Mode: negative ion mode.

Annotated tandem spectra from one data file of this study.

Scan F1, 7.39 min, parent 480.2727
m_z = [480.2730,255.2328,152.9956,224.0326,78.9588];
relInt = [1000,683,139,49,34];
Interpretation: Likely formula C22H44NO8P ([M-H]-, ion C22H43NO8P-). Likely class: Glycerophospholipids.
Chance of each structure for C22H44NO8P [M-H]-: CCCCCCCCCCCCCCCC(=O)OCC(O)COP(=O)(O)OCCNC=O (in silico) (0.10); CCCCCCCCCCCCCCCC(=O)OCC(COP(=O)(O)OCCN)OC=O (in silico) (0.07); not listed (0.83)

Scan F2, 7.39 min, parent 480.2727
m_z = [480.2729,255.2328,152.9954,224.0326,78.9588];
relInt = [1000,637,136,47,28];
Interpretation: Fragment formulas: 255.2328 C16H31O2-, 224.0326 C6H11NO6P-, 152.9954 C3H6O5P-, 78.9588 O3P-. Likely formula C22H44NO8P ([M-H]-, ion C22H43NO8P-). Likely class: Glycerophospholipids.
Chance of each structure for C22H44NO8P [M-H]-: CCCCCCCCCCCCCCCC(=O)OCC(O)COP(=O)(O)OCCNC=O (in silico) (0.10); CCCCCCCCCCCCCCCC(=O)OCC(COP(=O)(O)OCCN)OC=O (in silico) (0.07); not listed (0.83)

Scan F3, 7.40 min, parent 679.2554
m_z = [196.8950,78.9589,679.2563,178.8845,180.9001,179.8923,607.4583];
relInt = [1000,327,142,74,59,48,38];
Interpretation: Unassigned.

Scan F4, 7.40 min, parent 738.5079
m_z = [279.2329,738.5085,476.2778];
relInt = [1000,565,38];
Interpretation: phosphatidylethanolamine; PE 18:2_18:2; C41H74NO8P; [M-H]-. Double-bond positions are not determined.

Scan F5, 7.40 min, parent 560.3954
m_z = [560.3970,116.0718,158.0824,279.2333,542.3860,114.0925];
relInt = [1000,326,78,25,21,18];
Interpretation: Assigned ions: 542.3860 C33H52NO5-, 279.2333 C18H31O2-, 158.0824 C7H12NO3-, 116.0718 C5H10NO2-. Tentative composition C33H54NO6-.
